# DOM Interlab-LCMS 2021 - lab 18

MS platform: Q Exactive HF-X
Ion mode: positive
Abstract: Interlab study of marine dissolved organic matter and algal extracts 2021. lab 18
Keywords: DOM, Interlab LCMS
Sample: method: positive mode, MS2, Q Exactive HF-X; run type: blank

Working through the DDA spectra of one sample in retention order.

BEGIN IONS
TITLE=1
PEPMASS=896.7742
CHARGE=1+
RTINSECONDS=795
67.0549 336 C5H7+
69.0706 160 C5H9+
71.0863 66 C5H11+
79.0549 124 C6H7+
81.0705 491 C6H9+
83.0861 129 C6H11+
91.0548 68 C7H7+
93.0705 195 C7H9+
95.0861 493 C7H11+
97.1017 96 C7H13+
105.0703 68 C8H9+
107.0860 143 C8H11+
109.1016 240 C8H13+
119.0858 75 C9H11+
121.1014 172 C9H13+
123.1171 152 C9H15+
133.1012 88 C10H13+
135.1170 131 C10H15+
137.1326 72 C10H17+
147.1169 66 C11H15+
149.1327 93 C11H17+
161.1325 75 C12H17+
163.1482 62 C12H19+
175.1484 50 C13H19+
245.2266 50 C18H29+
263.2373 103 C18H31O+
319.2242 61
337.2739 59 C21H37O3+
583.2532 131
597.4883 166 C39H65O4+
598.4919 113
599.5040 999 C39H67O4+
600.5074 336
601.5188 246
603.5342 51
615.4983 66 C39H67O5+
END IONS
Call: Lipid: TG 54:6 (C57H98O6, [M+NH4]+).

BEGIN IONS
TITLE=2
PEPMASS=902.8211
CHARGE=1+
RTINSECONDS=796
67.0549 92 C5H7+
67.0580 22
67.0604 19
69.0706 120 C5H9+
71.0863 34
79.0548 29
81.0705 182 C6H9+
83.0862 124 C6H11+
85.1018 25
93.0704 41 C7H9+
95.0861 201 C7H11+
97.0653 14
97.1017 96 C7H13+
99.0810 17
107.0860 40 C8H11+
109.1016 114 C8H13+
111.1170 31
121.1014 92 C9H13+
123.1171 63 C9H15+
135.1170 77 C10H15+
137.1328 17
149.1326 42 C11H17+
151.1482 15
163.1483 19
165.1639 21
247.2425 32
265.2527 67 C18H33O+
339.2892 41
599.5046 16
601.5198 63 C39H69O4+
602.5231 58
603.5353 999 C39H71O4+
604.5387 324
605.5483 153
618.5198 18
621.4821 30
END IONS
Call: Level 3: TG 54:3 | C57H104O6 | [M+NH4]+.

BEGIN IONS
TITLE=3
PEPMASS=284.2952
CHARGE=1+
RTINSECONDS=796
57.0343 20 C3H5O+
57.0707 93 C4H9+
69.0706 25 C5H9+
71.0813 19
71.0863 39 C5H11+
80.9485 96
81.0706 19 C6H9+
83.0862 27 C6H11+
85.1018 26 C6H13+
89.0603 141
90.9773 34
95.0861 31 C7H11+
97.0653 24 C6H9O+
97.1018 16
99.0810 320 C6H11O+
102.1282 20 C6H16N+
109.0653 15
109.1016 23 C8H13+
116.1438 121 C7H18N+
121.1014 16
123.0418 20
123.0808 28
128.1436 20 C8H18N+
133.0862 86
169.0861 16
177.1125 15
186.2219 424 C12H28N+ (loss of C6H10O)
187.2252 49
198.2219 48 C13H28N+ (loss of C5H10O)
207.1020 15
209.0788 22
216.9231 22
225.1125 17
268.9788 45
282.2796 54
284.2952 999 precursor
END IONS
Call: Likely formula C18H37NO ([M+H]+, ion C18H38NO+).

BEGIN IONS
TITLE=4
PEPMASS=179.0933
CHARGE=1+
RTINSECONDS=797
68.0502 29
88.0222 29
95.0609 157 C5H7N2+ (loss of C3H4N2O)
95.0860 24
96.0561 22
97.0402 63 C4H5N2O+ (loss of C4H6N2)
97.0766 31
99.0558 50 C4H7N2O+ (loss of C4H4N2)
107.0860 24
110.0717 45 C5H8N3+ (loss of C3H3NO)
116.9722 48
119.0494 25
119.0858 31
120.0561 31
121.0651 24
121.1015 56
123.0807 51
133.1014 31
135.0805 23
135.1171 30
136.0872 81 C7H10N3+ (loss of HNCO)
137.0823 999 C6H9N4+ (loss of C2H2O)
137.0958 144 C7H11N3+•
138.0663 26
138.0856 50
138.0914 40
138.1032 36
139.0979 46
139.9880 38
159.1168 25
161.0825 41 C8H9N4+ (loss of H2O)
161.0962 42
177.0908 20
177.1139 51
177.1275 39
179.0928 272 precursor
END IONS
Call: Ion formula probably C8H11N4O+.

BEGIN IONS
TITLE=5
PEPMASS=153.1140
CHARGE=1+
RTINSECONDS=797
68.0502 60 C4H6N+ (loss of C3H7N3)
69.0455 61 C3H5N2+ (loss of C4H8N2)
70.0658 150 C4H8N+ (loss of C3H5N3)
71.0612 57 C3H7N2+ (loss of C4H6N2)
72.0451 133
72.0815 63 C4H10N+ (loss of C3H3N3)
81.0705 51
83.0611 63 C4H7N2+ (loss of C3H6N2)
85.0766 94 C4H9N2+ (loss of C3H4N2)
89.0603 62
93.0705 119
95.0497 73
95.0610 134 C5H7N2+ (loss of C2H6N2)
95.0861 116
97.0766 75 C5H9N2+ (loss of C2H4N2)
107.0860 84
109.0653 92
109.0765 137 C6H9N2+ (loss of CH4N2)
109.1016 108
110.0717 321 C5H8N3+ (loss of C2H5N)
111.0670 55 C4H7N4+ (loss of C3H6)
111.0802 399
111.0921 286 C6H11N2+ (loss of CH2N2)
112.0509 56
112.0873 586 C5H10N3+ (loss of C2H3N)
113.0713 53
113.9641 76
114.1030 62 C5H12N3+ (loss of C2HN)
124.0760 312
124.0872 73 C6H10N3+ (loss of CH3N)
135.0806 57
136.0871 262 C7H10N3+ (loss of NH3)
151.0981 305
151.1121 74
151.1231 67
153.1136 999 precursor
END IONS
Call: Composition C7H13N4+; not identified further.

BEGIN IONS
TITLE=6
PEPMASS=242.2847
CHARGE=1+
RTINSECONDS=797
55.0550 12
57.0707 14
69.0706 14
81.0705 15
83.0862 27 C6H11+
90.9772 29
93.0372 23
95.0861 26
97.0653 21
97.1017 14
106.9511 37
107.0861 15
107.9672 69
109.1016 17
111.0809 13
113.0602 14
114.1280 12
116.1437 21
121.1015 28
123.0807 25
128.1436 25
135.1169 12
137.0962 14
158.1905 33 C10H24N+ (loss of C6H12)
161.0823 12
163.1483 15
180.1748 16
183.1018 19
198.2218 126 C13H28N+ (loss of C3H8)
200.2374 656 C13H30N+ (loss of C3H6)
201.2409 96
202.1086 21
220.1195 12
226.1804 71
240.2324 17
242.2843 999 precursor
END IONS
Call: Composition C16H36N+; not identified further. Class: Organonitrogen compounds.

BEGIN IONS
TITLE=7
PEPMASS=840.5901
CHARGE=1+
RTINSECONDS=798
59.0499 112 C3H7O+
67.0550 144 C5H7+
69.0706 208 C5H9+
71.0863 292 C5H11+
81.0706 276 C6H9+
83.0862 236 C6H11+
85.1018 229 C6H13+
95.0861 408 C7H11+
97.1017 186 C7H13+
109.1016 324 C8H13+
111.1172 98 C8H15+
121.1015 67 C9H13+
123.0808 90 C8H11O+
123.1172 197 C9H15+
137.1327 93 C10H17+
226.9517 109
239.2373 117 C16H31O+
270.9859 126
301.2114 76
313.2738 999 C19H37O3+
314.2773 188
329.0278 177
341.3052 837 C21H41O3+
342.3086 147
353.2665 58
377.2667 104
539.2887 95 C25H47O10S+
551.5059 88 C35H67O4+
565.4815 81
567.3213 67 C27H51O10S+
579.5360 509 C37H71O4+
580.5400 177
583.2532 441
584.2567 125
615.4970 654
616.5007 183
END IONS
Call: SQDG 16:0_18:0, C43H82O12S, [M+NH4]+; sulfoquinovosyldiacylglycerol by its class-specific fragments.

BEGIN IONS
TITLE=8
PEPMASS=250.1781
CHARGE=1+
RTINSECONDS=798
59.0499 38 C3H7O+
69.0706 25 C5H9+
81.0705 39 C6H9+
90.9772 29
95.0861 60 C7H11+
97.0655 26 C6H9O+
107.0860 40 C8H11+
109.1016 66 C8H13+
111.0445 35 C6H7O2+
113.0601 36 C6H9O2+
119.0859 29 C9H11+
121.1015 47 C9H13+
123.0808 92 C8H11O+
123.1172 33 C9H15+
124.0873 197
125.0601 25 C7H9O2+
125.0906 131
133.1014 41 C10H13+
135.1170 33 C10H15+
137.0961 33 C9H13O+
147.1171 31 C11H15+
161.0963 84
189.1277 28
191.1072 28
193.0838 162
193.1226 33
204.1384 29
207.1245 32
226.0431 76
227.0223 88
227.0401 43
229.0017 57
233.1171 25
233.1536 25
248.2371 51
250.1779 999 precursor
END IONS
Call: Composition C13H25NNaO2+; not identified further. This ion alone may not settle the call.
